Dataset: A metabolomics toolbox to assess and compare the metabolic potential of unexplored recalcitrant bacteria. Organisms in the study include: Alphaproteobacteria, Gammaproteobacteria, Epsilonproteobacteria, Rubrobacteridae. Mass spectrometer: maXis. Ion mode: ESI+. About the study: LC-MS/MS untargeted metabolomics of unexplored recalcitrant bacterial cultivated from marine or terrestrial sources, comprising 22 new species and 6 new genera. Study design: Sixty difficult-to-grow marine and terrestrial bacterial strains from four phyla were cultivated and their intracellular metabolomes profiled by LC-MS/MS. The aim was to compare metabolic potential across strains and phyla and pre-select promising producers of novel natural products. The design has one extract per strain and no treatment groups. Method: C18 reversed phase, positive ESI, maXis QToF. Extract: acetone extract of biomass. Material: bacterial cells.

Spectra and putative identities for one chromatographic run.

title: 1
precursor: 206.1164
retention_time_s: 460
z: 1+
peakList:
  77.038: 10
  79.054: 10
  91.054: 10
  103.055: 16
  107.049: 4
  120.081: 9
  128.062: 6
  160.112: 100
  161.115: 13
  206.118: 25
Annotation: Ion C12H16NO2+, likely [M+H]+ of C12H15NO2; structure open. (p = 0.98).
Structure candidates for C12H15NO2 [M+H]+, most likely first: 3-phenyl-2-(prop-2-enylamino)propanoic acid, C=CCNC(Cc1ccccc1)C(=O)O, p=7% | 3-phenyl-2-(prop-1-en-2-ylamino)propanoic acid, C=C(C)NC(Cc1ccccc1)C(=O)O, p=6% | none of these, p=87%
Assigned peaks: m/z 206.118 C12H16NO2+ (precursor) | m/z 160.112 C11H14N+ (loss of CH2O2) | m/z 120.081 C8H10N+ (loss of C4H6O2) | m/z 107.049 C7H7O+ (loss of C5H9NO) | m/z 103.055 C8H7+ | m/z 91.054 C7H7+ | m/z 79.054 C6H7+ | m/z 77.038 C6H5+

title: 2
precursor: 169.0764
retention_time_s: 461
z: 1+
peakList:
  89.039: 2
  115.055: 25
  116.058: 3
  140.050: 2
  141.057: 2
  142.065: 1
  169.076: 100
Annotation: Neutral formula C11H8N2 ([M+H]+); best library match Norharman, SMILES c1ccc2c(c1)[nH]c1cnccc12. Isomers are not excluded.
Assigned peaks: m/z 169.076 C11H9N2+ (precursor) | m/z 142.065 C10H8N+ (loss of HCN) | m/z 140.050 C10H6N+ (loss of CH3N) | m/z 115.055 C9H7+ (loss of C2H2N2) | m/z 89.039 C7H5+ (loss of C4H4N2)

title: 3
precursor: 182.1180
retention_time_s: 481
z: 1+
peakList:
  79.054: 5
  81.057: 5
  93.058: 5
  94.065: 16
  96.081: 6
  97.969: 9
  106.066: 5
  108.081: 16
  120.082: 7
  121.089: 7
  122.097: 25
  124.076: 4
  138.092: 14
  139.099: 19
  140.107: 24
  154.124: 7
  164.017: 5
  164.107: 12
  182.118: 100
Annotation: Ion C10H16NO2+, likely [M+H]+ of C10H15NO2; structure open. (p = 0.78).
Assigned peaks: m/z 182.118 C10H16NO2+ (precursor) | m/z 164.107 C10H14NO+ (loss of H2O) | m/z 154.124 C9H16NO+ (loss of CO) | m/z 140.107 C8H14NO+ (loss of C2H2O) | m/z 138.092 C8H12NO+ (loss of C2H4O) | m/z 124.076 C7H10NO+ (loss of C3H6O) | m/z 122.097 C8H12N+ (loss of C2H4O2) | m/z 121.089 C8H11N+• | m/z 120.082 C8H10N+ (loss of C2H6O2) | m/z 108.081 C7H10N+ (loss of C3H6O2) | m/z 106.066 C7H8N+ (loss of C3H8O2) | m/z 96.081 C6H10N+ (loss of C4H6O2) | m/z 94.065 C6H8N+ (loss of C4H8O2) | m/z 93.058 C6H7N+• | m/z 79.054 C6H7+

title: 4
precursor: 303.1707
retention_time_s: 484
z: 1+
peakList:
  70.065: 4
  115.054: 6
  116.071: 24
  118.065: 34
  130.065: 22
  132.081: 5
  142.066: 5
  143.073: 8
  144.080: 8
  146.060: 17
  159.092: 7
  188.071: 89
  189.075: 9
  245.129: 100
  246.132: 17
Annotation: Ion C17H23N2O3+, likely [M+H]+ of C17H22N2O3; structure open. (p = 0.98).
Assigned peaks: m/z 245.129 C14H17N2O2+ (loss of C3H6O) | m/z 188.071 C11H10NO2+ | m/z 159.092 C10H11N2+ | m/z 146.060 C9H8NO+ | m/z 144.080 C10H10N+ | m/z 142.066 C10H8N+ | m/z 132.081 C9H10N+ | m/z 130.065 C9H8N+ | m/z 118.065 C8H8N+ | m/z 116.071 C5H10NO2+ | m/z 115.054 C9H7+ | m/z 70.065 C4H8N+

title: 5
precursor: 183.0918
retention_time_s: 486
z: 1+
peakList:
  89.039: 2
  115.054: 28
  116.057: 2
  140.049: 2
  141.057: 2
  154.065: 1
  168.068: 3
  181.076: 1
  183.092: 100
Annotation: C12H10N2, seen as [M+H]+. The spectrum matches Harman, c1cnc(C)c2[nH]c3ccccc3c12 (MSI level 2).
Assigned peaks: m/z 183.092 C12H11N2+ (precursor) | m/z 154.065 C11H8N+ (loss of CH3N) | m/z 140.049 C10H6N+ (loss of C2H5N) | m/z 115.054 C9H7+ (loss of C3H4N2) | m/z 89.039 C7H5+ (loss of C5H6N2)

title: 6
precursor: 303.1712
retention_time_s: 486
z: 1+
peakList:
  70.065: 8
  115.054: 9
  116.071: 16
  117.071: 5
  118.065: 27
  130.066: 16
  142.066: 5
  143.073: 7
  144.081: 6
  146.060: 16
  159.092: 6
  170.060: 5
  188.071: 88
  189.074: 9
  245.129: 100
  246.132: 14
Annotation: Ion C17H23N2O3+, likely [M+H]+ of C17H22N2O3; structure open. (p = 0.98).
Assigned peaks: m/z 245.129 C14H17N2O2+ (loss of C3H6O) | m/z 188.071 C11H10NO2+ | m/z 170.060 C11H8NO+ | m/z 159.092 C10H11N2+ | m/z 146.060 C9H8NO+ | m/z 144.081 C10H10N+ | m/z 142.066 C10H8N+ | m/z 130.066 C9H8N+ | m/z 118.065 C8H8N+ | m/z 117.071 C9H9+ | m/z 116.071 C5H10NO2+ | m/z 115.054 C9H7+ | m/z 70.065 C4H8N+

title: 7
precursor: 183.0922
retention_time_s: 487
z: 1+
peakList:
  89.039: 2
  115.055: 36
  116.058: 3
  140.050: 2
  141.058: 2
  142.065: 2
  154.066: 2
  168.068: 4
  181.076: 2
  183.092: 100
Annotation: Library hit: Harman; C12H10N2; [M+H]+; c1cc2c([nH]c3ccccc32)c(C)n1.
Assigned peaks: m/z 183.092 C12H11N2+ (precursor) | m/z 168.068 C11H8N2+• | m/z 154.066 C11H8N+ (loss of CH3N) | m/z 142.065 C10H8N+ (loss of C2H3N) | m/z 140.050 C10H6N+ (loss of C2H5N) | m/z 115.055 C9H7+ (loss of C3H4N2) | m/z 89.039 C7H5+ (loss of C5H6N2)

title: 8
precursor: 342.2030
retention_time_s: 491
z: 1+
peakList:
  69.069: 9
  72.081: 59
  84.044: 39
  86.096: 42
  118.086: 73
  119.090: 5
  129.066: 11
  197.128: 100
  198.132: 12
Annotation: Composition C16H28N3O5+; not identified further. (p = 1.00).
Structure candidates, most likely first: Glu-Ile-Val, CCC(C)C(NC(=O)C(N)CCC(=O)O)C(=O)NC(C(=O)O)C(C)C as [M+H-H2O]+, p=11% | CCC(C)C(NC(=O)C1CCC(=O)N1)C(=O)NC(C(=O)O)C(C)C as [M+H]+ (in silico), p=9% | none of these, p=80%
Assigned peaks: m/z 197.128 C10H17N2O2+ | m/z 129.066 C5H9N2O2+ | m/z 118.086 C5H12NO2+ | m/z 86.096 C5H12N+ | m/z 84.044 C4H6NO+ | m/z 72.081 C4H10N+ | m/z 69.069 C5H9+

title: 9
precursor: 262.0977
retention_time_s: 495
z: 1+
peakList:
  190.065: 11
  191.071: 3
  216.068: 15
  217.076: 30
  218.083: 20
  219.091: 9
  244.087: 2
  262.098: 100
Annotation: Ion C16H12N3O+, likely [M+H]+ of C16H11N3O; structure open. (p = 0.97).
Structure candidates for C16H11N3O [M+H]+, most likely first: 10H-indolo[3,2-b]quinoline-11-carboxamide, NC(=O)c1c2ccccc2nc2c1[nH]c1ccccc12, p=25% | none of these, p=75%
Assigned peaks: m/z 262.098 C16H12N3O+ (precursor) | m/z 244.087 C16H10N3+ (loss of H2O) | m/z 218.083 C15H10N2+• | m/z 217.076 C15H9N2+ (loss of CH3NO) | m/z 216.068 C15H8N2+• | m/z 190.065 C14H8N+ (loss of C2H4N2O)

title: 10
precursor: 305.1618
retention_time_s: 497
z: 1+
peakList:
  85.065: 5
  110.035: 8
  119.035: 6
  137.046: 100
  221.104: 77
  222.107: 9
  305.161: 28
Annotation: Ion C15H21N4O3+, likely [M+H]+ of C15H20N4O3; structure open. (p = 0.96).
Assigned peaks: m/z 305.161 C15H21N4O3+ (precursor) | m/z 221.104 C10H13N4O2+ (loss of C5H8O) | m/z 137.046 C5H5N4O+ | m/z 119.035 C5H3N4+ | m/z 110.035 C4H4N3O+ | m/z 85.065 C5H9O+

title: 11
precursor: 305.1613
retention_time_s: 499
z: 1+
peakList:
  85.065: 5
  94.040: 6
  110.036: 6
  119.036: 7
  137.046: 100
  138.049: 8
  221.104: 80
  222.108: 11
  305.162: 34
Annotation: Ion C15H21N4O3+, likely [M+H]+ of C15H20N4O3; structure open. (p = 0.96).
Assigned peaks: m/z 305.162 C15H21N4O3+ (precursor) | m/z 221.104 C10H13N4O2+ (loss of C5H8O) | m/z 137.046 C5H5N4O+ | m/z 119.036 C5H3N4+ | m/z 110.036 C4H4N3O+ | m/z 94.040 C4H4N3+ | m/z 85.065 C5H9O+

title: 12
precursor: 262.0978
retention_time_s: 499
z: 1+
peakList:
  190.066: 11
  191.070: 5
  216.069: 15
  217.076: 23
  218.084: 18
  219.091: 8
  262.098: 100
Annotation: Ion C16H12N3O+, likely [M+H]+ of C16H11N3O; structure open. (p = 0.97).
Structure candidates for C16H11N3O [M+H]+, most likely first: 10H-indolo[3,2-b]quinoline-11-carboxamide, NC(=O)c1c2ccccc2nc2c1[nH]c1ccccc12, p=25% | none of these, p=75%
Assigned peaks: m/z 262.098 C16H12N3O+ (precursor) | m/z 219.091 C15H11N2+ (loss of HNCO) | m/z 218.084 C15H10N2+• | m/z 217.076 C15H9N2+ (loss of CH3NO) | m/z 216.069 C15H8N2+• | m/z 190.066 C14H8N+ (loss of C2H4N2O)

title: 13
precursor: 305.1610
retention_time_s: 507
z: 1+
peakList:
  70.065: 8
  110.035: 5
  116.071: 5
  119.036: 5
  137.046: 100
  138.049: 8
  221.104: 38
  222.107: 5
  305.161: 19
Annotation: Ion C15H21N4O3+, likely [M+H]+ of C15H20N4O3; structure open. (p = 0.96).
Assigned peaks: m/z 305.161 C15H21N4O3+ (precursor) | m/z 221.104 C10H13N4O2+ (loss of C5H8O) | m/z 137.046 C5H5N4O+ | m/z 119.036 C5H3N4+ | m/z 116.071 C5H10NO2+ | m/z 110.035 C4H4N3O+ | m/z 70.065 C4H8N+

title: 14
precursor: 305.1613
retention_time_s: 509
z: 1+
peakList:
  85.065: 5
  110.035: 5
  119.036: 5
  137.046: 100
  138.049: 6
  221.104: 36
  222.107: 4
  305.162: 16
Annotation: Ion C15H21N4O3+, likely [M+H]+ of C15H20N4O3; structure open. (p = 0.96).
Assigned peaks: m/z 305.162 C15H21N4O3+ (precursor) | m/z 221.104 C10H13N4O2+ (loss of C5H8O) | m/z 137.046 C5H5N4O+ | m/z 119.036 C5H3N4+ | m/z 110.035 C4H4N3O+ | m/z 85.065 C5H9O+

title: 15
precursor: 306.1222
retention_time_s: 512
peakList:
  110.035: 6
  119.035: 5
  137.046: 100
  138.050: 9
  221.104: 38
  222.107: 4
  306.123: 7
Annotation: Unassigned.

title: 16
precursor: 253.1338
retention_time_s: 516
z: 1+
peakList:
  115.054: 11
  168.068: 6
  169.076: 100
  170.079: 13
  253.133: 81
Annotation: Ion C16H17N2O+, likely [M+H]+ of C16H16N2O; structure open. (p = 0.78).
Assigned peaks: m/z 253.133 C16H17N2O+ (precursor) | m/z 169.076 C11H9N2+ (loss of C5H8O) | m/z 115.054 C9H7+

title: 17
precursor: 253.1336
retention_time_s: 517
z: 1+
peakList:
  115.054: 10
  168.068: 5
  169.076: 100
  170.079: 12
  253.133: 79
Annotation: Ion C16H17N2O+, likely [M+H]+ of C16H16N2O; structure open. (p = 0.78).
Assigned peaks: m/z 253.133 C16H17N2O+ (precursor) | m/z 169.076 C11H9N2+ (loss of C5H8O) | m/z 115.054 C9H7+

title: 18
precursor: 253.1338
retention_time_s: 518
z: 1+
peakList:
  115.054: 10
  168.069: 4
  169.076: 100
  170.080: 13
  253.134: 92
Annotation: Ion C16H17N2O+, likely [M+H]+ of C16H16N2O; structure open. (p = 0.78).
Assigned peaks: m/z 253.134 C16H17N2O+ (precursor) | m/z 169.076 C11H9N2+ (loss of C5H8O) | m/z 115.054 C9H7+

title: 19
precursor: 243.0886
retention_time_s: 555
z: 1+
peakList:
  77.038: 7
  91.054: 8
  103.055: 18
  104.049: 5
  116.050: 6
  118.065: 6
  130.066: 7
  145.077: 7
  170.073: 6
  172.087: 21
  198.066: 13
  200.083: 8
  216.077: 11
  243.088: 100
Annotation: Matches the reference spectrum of lumichrome. Formula C12H10N4O2, ion [M+H]+, structure Cc1cc2nc3[nH]c(=O)[nH]c(=O)c3nc2cc1C. Regioisomers cannot be ruled out by MS2.
Assigned peaks: m/z 243.088 C12H11N4O2+ (precursor) | m/z 216.077 C11H10N3O2+ (loss of HCN) | m/z 200.083 C11H10N3O+ (loss of HNCO) | m/z 198.066 C11H8N3O+ (loss of CH3NO) | m/z 172.087 C10H10N3+ (loss of C2HNO2) | m/z 170.073 C10H8N3+ (loss of C2H3NO2) | m/z 145.077 C9H9N2+ (loss of C3H2N2O2) | m/z 130.066 C9H8N+ | m/z 118.065 C8H8N+ | m/z 116.050 C8H6N+ | m/z 104.049 C7H6N+ | m/z 103.055 C8H7+ | m/z 91.054 C7H7+

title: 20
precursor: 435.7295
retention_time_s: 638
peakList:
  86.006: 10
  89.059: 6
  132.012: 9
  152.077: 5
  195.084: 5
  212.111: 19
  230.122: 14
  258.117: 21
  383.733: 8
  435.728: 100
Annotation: Not annotated.
